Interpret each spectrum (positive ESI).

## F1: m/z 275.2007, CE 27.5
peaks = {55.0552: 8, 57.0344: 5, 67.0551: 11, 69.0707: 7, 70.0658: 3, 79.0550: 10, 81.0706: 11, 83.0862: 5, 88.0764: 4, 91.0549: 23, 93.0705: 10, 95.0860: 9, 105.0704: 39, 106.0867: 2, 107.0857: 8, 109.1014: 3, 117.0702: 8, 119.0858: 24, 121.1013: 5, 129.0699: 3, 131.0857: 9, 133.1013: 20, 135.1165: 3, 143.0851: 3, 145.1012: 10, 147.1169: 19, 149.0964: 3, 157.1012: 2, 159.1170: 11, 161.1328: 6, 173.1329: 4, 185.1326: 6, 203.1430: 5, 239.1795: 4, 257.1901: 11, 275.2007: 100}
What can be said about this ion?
Ion formula C18H27O2+; adduct and structure open. Likely class: Fatty Acyls. Confidence 1.00.
Peaks: 55.0552 C4H7+; 57.0344 C3H5O+; 67.0551 C5H7+; 69.0707 C5H9+; 79.0550 C6H7+; 81.0706 C6H9+; 83.0862 C6H11+; 91.0549 C7H7+; 93.0705 C7H9+; 95.0860 C7H11+; 105.0704 C8H9+; 107.0857 C8H11+; 109.1014 C8H13+; 117.0702 C9H9+; 119.0858 C9H11+; 121.1013 C9H13+; 129.0699 C10H9+; 131.0857 C10H11+; 133.1013 C10H13+; 135.1165 C10H15+; 143.0851 C11H11+; 145.1012 C11H13+; 147.1169 C11H15+; 149.0964 C10H13O+; 157.1012 C12H13+; 159.1170 C12H15+; 161.1328 C12H17+; 173.1329 C13H17+; 185.1326 C14H17+ loss of C4H10O2; 203.1430 C14H19O+ loss of C4H8O; 239.1795 C18H23+ loss of 2 H2O; 257.1901 C18H25O+ loss of H2O; 275.2007 C18H27O2+ precursor

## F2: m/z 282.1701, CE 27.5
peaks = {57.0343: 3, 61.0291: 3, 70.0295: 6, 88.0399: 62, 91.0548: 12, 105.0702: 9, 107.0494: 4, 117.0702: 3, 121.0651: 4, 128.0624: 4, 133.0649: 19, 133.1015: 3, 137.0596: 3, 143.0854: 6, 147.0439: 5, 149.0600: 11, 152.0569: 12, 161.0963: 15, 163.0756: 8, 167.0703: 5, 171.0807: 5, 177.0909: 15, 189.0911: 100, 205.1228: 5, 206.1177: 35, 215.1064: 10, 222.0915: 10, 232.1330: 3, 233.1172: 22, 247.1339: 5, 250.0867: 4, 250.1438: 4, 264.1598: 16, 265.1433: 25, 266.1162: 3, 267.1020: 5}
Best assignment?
Ion formula C15H24NO4+; adduct and structure open. Confidence 1.00.
Peaks: 70.0295 C3H4NO+; 88.0399 C3H6NO2+; 91.0548 C7H7+; 105.0702 C8H9+; 121.0651 C8H9O+; 133.0649 C9H9O+; 143.0854 C11H11+; 147.0439 C9H7O2+; 149.0600 C9H9O2+; 161.0963 C11H13O+; 163.0756 C10H11O2+; 167.0703 C9H11O3+; 171.0807 C12H11O+; 177.0909 C11H13O2+; 189.0911 C12H13O2+ loss of C3H11NO2; 205.1228 C13H17O2+ loss of C2H7NO2; 206.1177 C12H16NO2+ loss of C3H8O2; 215.1064 C14H15O2+ loss of CH9NO2; 233.1172 C14H17O3+ loss of CH7NO; 247.1339 C15H19O3+ loss of H2O + NH3; 264.1598 C15H22NO3+ loss of H2O; 265.1433 C15H21O4+ loss of NH3

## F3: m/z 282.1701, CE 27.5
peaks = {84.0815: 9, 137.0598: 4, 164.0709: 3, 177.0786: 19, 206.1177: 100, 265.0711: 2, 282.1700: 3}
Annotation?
C15H24NO4+; most likely C15H23NO4 as [M+H]+. No structure assigned. Confidence 0.72.
Peaks: 84.0815 C5H10N+; 177.0786 C10H11NO2+•; 206.1177 C12H16NO2+ loss of C3H8O2; 282.1700 C15H24NO4+ precursor

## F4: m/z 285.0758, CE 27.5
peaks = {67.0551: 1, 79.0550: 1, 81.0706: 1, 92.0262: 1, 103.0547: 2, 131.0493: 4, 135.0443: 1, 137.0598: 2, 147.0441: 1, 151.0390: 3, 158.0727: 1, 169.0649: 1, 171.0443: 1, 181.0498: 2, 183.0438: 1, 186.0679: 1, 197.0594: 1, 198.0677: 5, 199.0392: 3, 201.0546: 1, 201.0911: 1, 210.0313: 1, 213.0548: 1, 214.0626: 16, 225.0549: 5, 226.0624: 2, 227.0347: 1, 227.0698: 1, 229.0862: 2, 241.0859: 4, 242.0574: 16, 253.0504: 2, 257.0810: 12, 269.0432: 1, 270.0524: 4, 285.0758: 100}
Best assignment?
Ion formula C16H13O5+; adduct and structure open. Confidence 1.00.
Peaks: 103.0547 C8H7+; 131.0493 C9H7O+; 135.0443 C8H7O2+; 137.0598 C8H9O2+; 151.0390 C8H7O3+; 169.0649 C12H9O+; 171.0443 C11H7O2+; 181.0498 C9H9O4+; 183.0438 C12H7O2+; 197.0594 C13H9O2+ loss of C3H4O3; 198.0677 C13H10O2+•; 199.0392 C12H7O3+ loss of C4H6O2; 201.0546 C12H9O3+ loss of C4H4O2; 214.0626 C13H10O3+•; 225.0549 C14H9O3+ loss of C2H4O2; 226.0624 C14H10O3+•; 227.0347 C13H7O4+ loss of C3H6O; 229.0862 C14H13O3+ loss of C2O2; 241.0859 C15H13O3+ loss of CO2; 242.0574 C14H10O4+•; 253.0504 C15H9O4+ loss of CH4O; 257.0810 C15H13O4+ loss of CO; 270.0524 C15H10O5+•; 285.0758 C16H13O5+ precursor

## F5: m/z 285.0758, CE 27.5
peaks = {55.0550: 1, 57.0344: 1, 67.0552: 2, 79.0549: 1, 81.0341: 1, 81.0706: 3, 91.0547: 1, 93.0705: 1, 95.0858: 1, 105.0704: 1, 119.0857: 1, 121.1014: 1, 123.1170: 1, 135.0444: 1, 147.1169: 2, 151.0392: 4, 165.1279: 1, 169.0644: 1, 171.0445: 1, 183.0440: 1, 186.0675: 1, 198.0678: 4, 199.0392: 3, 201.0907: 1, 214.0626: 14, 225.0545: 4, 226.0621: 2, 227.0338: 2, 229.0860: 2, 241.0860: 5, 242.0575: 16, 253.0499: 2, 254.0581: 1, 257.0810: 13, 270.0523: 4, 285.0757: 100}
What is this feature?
Ion formula C16H13O5+; adduct and structure open. Confidence 1.00.
Peaks: 67.0552 C5H7+; 79.0549 C6H7+; 91.0547 C7H7+; 105.0704 C8H9+; 135.0444 C8H7O2+; 151.0392 C8H7O3+; 171.0445 C11H7O2+; 198.0678 C13H10O2+•; 199.0392 C12H7O3+ loss of C4H6O2; 214.0626 C13H10O3+•; 225.0545 C14H9O3+ loss of C2H4O2; 226.0621 C14H10O3+•; 227.0338 C13H7O4+ loss of C3H6O; 229.0860 C14H13O3+ loss of C2O2; 241.0860 C15H13O3+ loss of CO2; 242.0575 C14H10O4+•; 253.0499 C15H9O4+ loss of CH4O; 257.0810 C15H13O4+ loss of CO; 270.0523 C15H10O5+•; 285.0757 C16H13O5+ precursor

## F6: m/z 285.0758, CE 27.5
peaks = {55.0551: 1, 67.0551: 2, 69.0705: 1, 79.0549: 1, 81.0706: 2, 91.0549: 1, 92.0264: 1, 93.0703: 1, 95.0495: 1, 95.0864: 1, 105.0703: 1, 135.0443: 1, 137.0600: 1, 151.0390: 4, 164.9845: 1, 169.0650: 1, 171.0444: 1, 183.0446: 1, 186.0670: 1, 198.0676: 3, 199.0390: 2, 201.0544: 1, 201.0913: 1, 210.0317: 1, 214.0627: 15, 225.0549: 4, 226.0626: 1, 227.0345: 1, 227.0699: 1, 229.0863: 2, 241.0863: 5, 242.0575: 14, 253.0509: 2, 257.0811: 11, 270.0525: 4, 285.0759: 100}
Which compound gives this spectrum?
Ion formula C16H13O5+; adduct and structure open. Confidence 1.00.
Peaks: 67.0551 C5H7+; 91.0549 C7H7+; 95.0495 C6H7O+; 105.0703 C8H9+; 135.0443 C8H7O2+; 137.0600 C8H9O2+; 151.0390 C8H7O3+; 169.0650 C12H9O+; 171.0444 C11H7O2+; 183.0446 C12H7O2+; 186.0670 C12H10O2+•; 198.0676 C13H10O2+•; 199.0390 C12H7O3+ loss of C4H6O2; 201.0544 C12H9O3+ loss of C4H4O2; 201.0913 C13H13O2+ loss of C3O3; 214.0627 C13H10O3+•; 225.0549 C14H9O3+ loss of C2H4O2; 226.0626 C14H10O3+•; 227.0345 C13H7O4+ loss of C3H6O; 227.0699 C14H11O3+ loss of C2H2O2; 229.0863 C14H13O3+ loss of C2O2; 241.0863 C15H13O3+ loss of CO2; 242.0575 C14H10O4+•; 257.0811 C15H13O4+ loss of CO; 270.0525 C15H10O5+•; 285.0759 C16H13O5+ precursor

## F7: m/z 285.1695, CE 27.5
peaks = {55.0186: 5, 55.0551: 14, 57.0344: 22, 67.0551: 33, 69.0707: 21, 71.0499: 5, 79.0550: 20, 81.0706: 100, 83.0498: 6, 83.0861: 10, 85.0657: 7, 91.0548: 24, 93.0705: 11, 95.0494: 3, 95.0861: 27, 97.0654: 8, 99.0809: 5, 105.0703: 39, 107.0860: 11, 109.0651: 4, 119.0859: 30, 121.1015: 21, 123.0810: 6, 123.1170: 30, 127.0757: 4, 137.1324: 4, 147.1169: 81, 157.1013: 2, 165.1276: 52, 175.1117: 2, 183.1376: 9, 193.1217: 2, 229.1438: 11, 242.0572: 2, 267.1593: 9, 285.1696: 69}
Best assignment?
Ion formula C15H25O5+; adduct and structure open. Confidence 0.99.
Peaks: 55.0186 C3H3O+; 55.0551 C4H7+; 57.0344 C3H5O+; 67.0551 C5H7+; 69.0707 C5H9+; 71.0499 C4H7O+; 79.0550 C6H7+; 81.0706 C6H9+; 83.0498 C5H7O+; 83.0861 C6H11+; 85.0657 C5H9O+; 91.0548 C7H7+; 93.0705 C7H9+; 95.0861 C7H11+; 97.0654 C6H9O+; 99.0809 C6H11O+; 105.0703 C8H9+; 107.0860 C8H11+; 109.0651 C7H9O+; 119.0859 C9H11+; 121.1015 C9H13+; 123.0810 C8H11O+; 123.1170 C9H15+; 127.0757 C7H11O2+; 147.1169 C11H15+; 165.1276 C11H17O+; 183.1376 C11H19O2+; 229.1438 C12H21O4+ loss of C3H4O; 267.1593 C15H23O4+ loss of H2O; 285.1696 C15H25O5+ precursor

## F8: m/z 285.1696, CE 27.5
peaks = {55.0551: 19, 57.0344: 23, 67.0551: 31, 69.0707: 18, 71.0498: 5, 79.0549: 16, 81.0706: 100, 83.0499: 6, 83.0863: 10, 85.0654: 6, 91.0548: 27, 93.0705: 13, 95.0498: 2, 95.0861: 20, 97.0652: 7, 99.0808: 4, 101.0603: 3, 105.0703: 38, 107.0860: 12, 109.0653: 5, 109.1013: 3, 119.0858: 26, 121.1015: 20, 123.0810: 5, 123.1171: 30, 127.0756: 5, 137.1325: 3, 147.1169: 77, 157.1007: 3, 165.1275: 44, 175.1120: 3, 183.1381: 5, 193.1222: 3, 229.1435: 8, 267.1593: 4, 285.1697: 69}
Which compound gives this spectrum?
Ion formula C15H25O5+; adduct and structure open. Confidence 0.99.
Peaks: 55.0551 C4H7+; 57.0344 C3H5O+; 67.0551 C5H7+; 69.0707 C5H9+; 71.0498 C4H7O+; 79.0549 C6H7+; 81.0706 C6H9+; 83.0499 C5H7O+; 83.0863 C6H11+; 85.0654 C5H9O+; 91.0548 C7H7+; 93.0705 C7H9+; 95.0861 C7H11+; 97.0652 C6H9O+; 105.0703 C8H9+; 107.0860 C8H11+; 109.0653 C7H9O+; 119.0858 C9H11+; 121.1015 C9H13+; 123.0810 C8H11O+; 123.1171 C9H15+; 127.0756 C7H11O2+; 147.1169 C11H15+; 165.1275 C11H17O+; 183.1381 C11H19O2+; 229.1435 C12H21O4+ loss of C3H4O; 285.1697 C15H25O5+ precursor

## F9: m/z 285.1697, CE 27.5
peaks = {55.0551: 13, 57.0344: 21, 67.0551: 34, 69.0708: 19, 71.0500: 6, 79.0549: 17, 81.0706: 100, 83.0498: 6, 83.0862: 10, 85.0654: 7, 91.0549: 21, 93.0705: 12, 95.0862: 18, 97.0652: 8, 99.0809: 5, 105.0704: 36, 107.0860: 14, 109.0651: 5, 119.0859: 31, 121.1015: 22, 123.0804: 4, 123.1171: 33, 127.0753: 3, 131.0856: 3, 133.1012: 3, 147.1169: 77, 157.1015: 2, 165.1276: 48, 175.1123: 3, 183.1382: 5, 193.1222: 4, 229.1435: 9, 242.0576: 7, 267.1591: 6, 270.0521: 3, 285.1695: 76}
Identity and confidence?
Ion formula C15H25O5+; adduct and structure open. Confidence 0.99.
Peaks: 55.0551 C4H7+; 57.0344 C3H5O+; 67.0551 C5H7+; 69.0708 C5H9+; 71.0500 C4H7O+; 79.0549 C6H7+; 81.0706 C6H9+; 83.0498 C5H7O+; 83.0862 C6H11+; 85.0654 C5H9O+; 91.0549 C7H7+; 93.0705 C7H9+; 95.0862 C7H11+; 97.0652 C6H9O+; 99.0809 C6H11O+; 105.0704 C8H9+; 107.0860 C8H11+; 109.0651 C7H9O+; 119.0859 C9H11+; 121.1015 C9H13+; 123.1171 C9H15+; 147.1169 C11H15+; 165.1276 C11H17O+; 183.1382 C11H19O2+; 229.1435 C12H21O4+ loss of C3H4O; 267.1591 C15H23O4+ loss of H2O; 285.1695 C15H25O5+ precursor

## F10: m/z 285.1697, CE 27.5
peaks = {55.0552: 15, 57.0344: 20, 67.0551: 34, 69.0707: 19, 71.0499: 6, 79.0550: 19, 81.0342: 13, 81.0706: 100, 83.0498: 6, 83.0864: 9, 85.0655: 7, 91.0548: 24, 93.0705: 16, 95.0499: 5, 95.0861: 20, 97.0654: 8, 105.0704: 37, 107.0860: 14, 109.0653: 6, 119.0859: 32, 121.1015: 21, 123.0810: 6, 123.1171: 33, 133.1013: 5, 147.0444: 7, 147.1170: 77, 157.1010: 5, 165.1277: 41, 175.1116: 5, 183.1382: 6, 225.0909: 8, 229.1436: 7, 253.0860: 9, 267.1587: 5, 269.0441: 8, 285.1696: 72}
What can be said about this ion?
Ion formula C15H25O5+; adduct and structure open. Confidence 0.99.
Peaks: 55.0552 C4H7+; 57.0344 C3H5O+; 67.0551 C5H7+; 69.0707 C5H9+; 71.0499 C4H7O+; 79.0550 C6H7+; 81.0342 C5H5O+; 81.0706 C6H9+; 83.0498 C5H7O+; 83.0864 C6H11+; 85.0655 C5H9O+; 91.0548 C7H7+; 93.0705 C7H9+; 95.0499 C6H7O+; 95.0861 C7H11+; 97.0654 C6H9O+; 105.0704 C8H9+; 107.0860 C8H11+; 109.0653 C7H9O+; 119.0859 C9H11+; 121.1015 C9H13+; 123.0810 C8H11O+; 123.1171 C9H15+; 133.1013 C10H13+; 147.0444 C9H7O2+; 147.1170 C11H15+; 157.1010 C12H13+; 165.1277 C11H17O+; 175.1116 C12H15O+; 183.1382 C11H19O2+; 229.1436 C12H21O4+ loss of C3H4O; 267.1587 C15H23O4+ loss of H2O; 285.1696 C15H25O5+ precursor

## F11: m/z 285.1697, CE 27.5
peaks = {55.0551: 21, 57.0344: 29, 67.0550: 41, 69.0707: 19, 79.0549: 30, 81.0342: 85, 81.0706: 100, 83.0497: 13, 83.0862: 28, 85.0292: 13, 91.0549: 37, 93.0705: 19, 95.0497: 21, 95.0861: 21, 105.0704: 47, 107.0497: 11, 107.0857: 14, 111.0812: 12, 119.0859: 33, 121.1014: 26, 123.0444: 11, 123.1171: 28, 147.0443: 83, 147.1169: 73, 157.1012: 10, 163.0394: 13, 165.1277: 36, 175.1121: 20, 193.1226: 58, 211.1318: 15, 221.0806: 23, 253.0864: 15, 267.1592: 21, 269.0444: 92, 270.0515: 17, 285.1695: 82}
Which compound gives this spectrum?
Ion formula C15H25O5+; adduct and structure open. Confidence 1.00.
Peaks: 55.0551 C4H7+; 57.0344 C3H5O+; 67.0550 C5H7+; 69.0707 C5H9+; 79.0549 C6H7+; 81.0342 C5H5O+; 81.0706 C6H9+; 83.0497 C5H7O+; 83.0862 C6H11+; 85.0292 C4H5O2+; 91.0549 C7H7+; 93.0705 C7H9+; 95.0497 C6H7O+; 95.0861 C7H11+; 105.0704 C8H9+; 107.0497 C7H7O+; 107.0857 C8H11+; 111.0812 C7H11O+; 119.0859 C9H11+; 121.1014 C9H13+; 123.0444 C7H7O2+; 123.1171 C9H15+; 147.0443 C9H7O2+; 147.1169 C11H15+; 157.1012 C12H13+; 165.1277 C11H17O+; 175.1121 C12H15O+; 193.1226 C12H17O2+ loss of C3H8O3; 267.1592 C15H23O4+ loss of H2O; 285.1695 C15H25O5+ precursor

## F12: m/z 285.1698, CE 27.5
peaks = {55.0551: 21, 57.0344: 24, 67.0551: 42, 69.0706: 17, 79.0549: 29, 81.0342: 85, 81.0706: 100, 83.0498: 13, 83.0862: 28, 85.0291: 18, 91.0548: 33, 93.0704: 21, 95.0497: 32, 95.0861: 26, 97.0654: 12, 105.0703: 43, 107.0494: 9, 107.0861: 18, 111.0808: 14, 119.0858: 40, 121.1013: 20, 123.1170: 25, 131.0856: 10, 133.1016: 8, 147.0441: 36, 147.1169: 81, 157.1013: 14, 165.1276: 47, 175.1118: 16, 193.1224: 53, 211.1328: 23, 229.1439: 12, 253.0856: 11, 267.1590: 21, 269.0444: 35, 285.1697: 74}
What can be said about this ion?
Ion formula C15H25O5+; adduct and structure open. Confidence 1.00.
Peaks: 55.0551 C4H7+; 57.0344 C3H5O+; 67.0551 C5H7+; 69.0706 C5H9+; 79.0549 C6H7+; 81.0342 C5H5O+; 81.0706 C6H9+; 83.0498 C5H7O+; 83.0862 C6H11+; 85.0291 C4H5O2+; 91.0548 C7H7+; 93.0704 C7H9+; 95.0497 C6H7O+; 95.0861 C7H11+; 97.0654 C6H9O+; 105.0703 C8H9+; 107.0494 C7H7O+; 107.0861 C8H11+; 111.0808 C7H11O+; 119.0858 C9H11+; 121.1013 C9H13+; 123.1170 C9H15+; 131.0856 C10H11+; 133.1016 C10H13+; 147.0441 C9H7O2+; 147.1169 C11H15+; 157.1013 C12H13+; 165.1276 C11H17O+; 175.1118 C12H15O+; 193.1224 C12H17O2+ loss of C3H8O3; 211.1328 C12H19O3+ loss of C3H6O2; 229.1439 C12H21O4+ loss of C3H4O; 267.1590 C15H23O4+ loss of H2O; 285.1697 C15H25O5+ precursor

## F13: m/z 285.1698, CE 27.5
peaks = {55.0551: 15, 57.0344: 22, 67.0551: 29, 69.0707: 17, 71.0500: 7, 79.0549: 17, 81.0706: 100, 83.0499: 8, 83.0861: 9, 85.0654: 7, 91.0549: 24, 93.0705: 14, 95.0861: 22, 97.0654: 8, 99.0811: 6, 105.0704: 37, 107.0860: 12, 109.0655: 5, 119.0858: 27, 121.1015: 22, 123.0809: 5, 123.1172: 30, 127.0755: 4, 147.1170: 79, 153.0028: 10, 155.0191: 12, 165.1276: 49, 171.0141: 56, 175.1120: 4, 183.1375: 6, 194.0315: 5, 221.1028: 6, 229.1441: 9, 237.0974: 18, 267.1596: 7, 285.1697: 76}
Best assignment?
Ion formula C15H25O5+; adduct and structure open. Confidence 0.99.
Peaks: 55.0551 C4H7+; 57.0344 C3H5O+; 67.0551 C5H7+; 69.0707 C5H9+; 71.0500 C4H7O+; 79.0549 C6H7+; 81.0706 C6H9+; 83.0499 C5H7O+; 83.0861 C6H11+; 85.0654 C5H9O+; 91.0549 C7H7+; 93.0705 C7H9+; 95.0861 C7H11+; 97.0654 C6H9O+; 99.0811 C6H11O+; 105.0704 C8H9+; 107.0860 C8H11+; 109.0655 C7H9O+; 119.0858 C9H11+; 121.1015 C9H13+; 123.0809 C8H11O+; 123.1172 C9H15+; 127.0755 C7H11O2+; 147.1170 C11H15+; 165.1276 C11H17O+; 175.1120 C12H15O+; 183.1375 C11H19O2+; 229.1441 C12H21O4+ loss of C3H4O; 267.1596 C15H23O4+ loss of H2O; 285.1697 C15H25O5+ precursor

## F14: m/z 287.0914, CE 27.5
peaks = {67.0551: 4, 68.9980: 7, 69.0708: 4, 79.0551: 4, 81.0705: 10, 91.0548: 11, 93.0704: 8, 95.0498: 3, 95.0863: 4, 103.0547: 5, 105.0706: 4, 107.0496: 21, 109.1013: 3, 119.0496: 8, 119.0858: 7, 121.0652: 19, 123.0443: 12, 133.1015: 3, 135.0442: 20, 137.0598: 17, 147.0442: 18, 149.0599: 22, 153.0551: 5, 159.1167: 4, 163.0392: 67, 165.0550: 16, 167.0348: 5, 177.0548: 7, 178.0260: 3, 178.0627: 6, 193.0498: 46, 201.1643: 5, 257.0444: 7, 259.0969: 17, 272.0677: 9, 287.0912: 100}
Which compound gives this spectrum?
Ion formula C16H15O5+; adduct and structure open. Confidence 1.00.
Peaks: 67.0551 C5H7+; 68.9980 C3HO2+; 69.0708 C5H9+; 79.0551 C6H7+; 81.0705 C6H9+; 91.0548 C7H7+; 93.0704 C7H9+; 95.0498 C6H7O+; 103.0547 C8H7+; 105.0706 C8H9+; 107.0496 C7H7O+; 119.0496 C8H7O+; 119.0858 C9H11+; 121.0652 C8H9O+; 123.0443 C7H7O2+; 135.0442 C8H7O2+; 137.0598 C8H9O2+; 147.0442 C9H7O2+; 149.0599 C9H9O2+; 153.0551 C8H9O3+; 163.0392 C9H7O3+; 165.0550 C9H9O3+; 167.0348 C8H7O4+; 177.0548 C10H9O3+; 193.0498 C10H9O4+ loss of C6H6O; 257.0444 C14H9O5+ loss of C2H6; 259.0969 C15H15O4+ loss of CO; 272.0677 C15H12O5+•; 287.0912 C16H15O5+ precursor

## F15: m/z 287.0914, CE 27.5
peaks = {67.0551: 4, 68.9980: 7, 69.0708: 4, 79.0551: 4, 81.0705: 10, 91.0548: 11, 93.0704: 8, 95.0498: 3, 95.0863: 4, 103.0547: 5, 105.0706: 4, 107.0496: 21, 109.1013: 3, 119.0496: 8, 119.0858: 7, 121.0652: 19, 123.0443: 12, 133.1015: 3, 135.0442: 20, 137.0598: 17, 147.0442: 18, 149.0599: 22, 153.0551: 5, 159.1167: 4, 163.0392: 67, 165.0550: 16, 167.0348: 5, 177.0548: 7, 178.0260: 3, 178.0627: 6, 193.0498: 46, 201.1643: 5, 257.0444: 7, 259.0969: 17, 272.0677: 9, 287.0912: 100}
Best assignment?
Ion formula C16H15O5+; adduct and structure open. Confidence 1.00.
Peaks: 67.0551 C5H7+; 68.9980 C3HO2+; 69.0708 C5H9+; 79.0551 C6H7+; 81.0705 C6H9+; 91.0548 C7H7+; 93.0704 C7H9+; 95.0498 C6H7O+; 103.0547 C8H7+; 105.0706 C8H9+; 107.0496 C7H7O+; 119.0496 C8H7O+; 119.0858 C9H11+; 121.0652 C8H9O+; 123.0443 C7H7O2+; 135.0442 C8H7O2+; 137.0598 C8H9O2+; 147.0442 C9H7O2+; 149.0599 C9H9O2+; 153.0551 C8H9O3+; 163.0392 C9H7O3+; 165.0550 C9H9O3+; 167.0348 C8H7O4+; 177.0548 C10H9O3+; 193.0498 C10H9O4+ loss of C6H6O; 257.0444 C14H9O5+ loss of C2H6; 259.0969 C15H15O4+ loss of CO; 272.0677 C15H12O5+•; 287.0912 C16H15O5+ precursor

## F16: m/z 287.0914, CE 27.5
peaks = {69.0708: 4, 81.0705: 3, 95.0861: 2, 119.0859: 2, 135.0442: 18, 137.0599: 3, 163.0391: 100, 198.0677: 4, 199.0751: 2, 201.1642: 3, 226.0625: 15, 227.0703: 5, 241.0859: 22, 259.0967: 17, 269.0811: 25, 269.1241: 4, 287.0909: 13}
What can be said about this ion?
C16H15O5+; most likely C16H14O5 as [M+H]+. No structure assigned. Confidence 0.92.
Peaks: 135.0442 C8H7O2+; 163.0391 C9H7O3+; 226.0625 C14H10O3+•; 227.0703 C14H11O3+ loss of C2H4O2; 241.0859 C15H13O3+ loss of CH2O2; 259.0967 C15H15O4+ loss of CO; 269.0811 C16H13O4+ loss of H2O; 287.0909 C16H15O5+ precursor

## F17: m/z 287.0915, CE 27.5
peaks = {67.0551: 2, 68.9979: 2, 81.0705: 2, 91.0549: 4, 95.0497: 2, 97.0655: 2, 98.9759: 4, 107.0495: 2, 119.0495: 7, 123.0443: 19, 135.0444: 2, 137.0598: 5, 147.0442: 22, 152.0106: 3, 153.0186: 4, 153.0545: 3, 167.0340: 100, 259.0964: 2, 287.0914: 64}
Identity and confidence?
C16H15O5+; most likely C16H14O5 as [M+H]+. No structure assigned. Likely class: Flavonoids. Confidence 0.92.
Peaks: 91.0549 C7H7+; 119.0495 C8H7O+; 123.0443 C7H7O2+; 137.0598 C8H9O2+; 147.0442 C9H7O2+; 153.0186 C7H5O4+; 167.0340 C8H7O4+; 287.0914 C16H15O5+ precursor

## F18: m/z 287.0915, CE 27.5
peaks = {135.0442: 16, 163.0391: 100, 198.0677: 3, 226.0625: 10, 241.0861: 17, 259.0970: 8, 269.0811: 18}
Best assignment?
C16H15O5+; most likely C16H14O5 as [M+H]+. No structure assigned. Confidence 0.94.
Peaks: 135.0442 C8H7O2+; 163.0391 C9H7O3+; 241.0861 C15H13O3+ loss of CH2O2; 259.0970 C15H15O4+ loss of CO; 269.0811 C16H13O4+ loss of H2O

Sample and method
Study organism: Erythrina variegata
Acquired on: Q Exactive
Study: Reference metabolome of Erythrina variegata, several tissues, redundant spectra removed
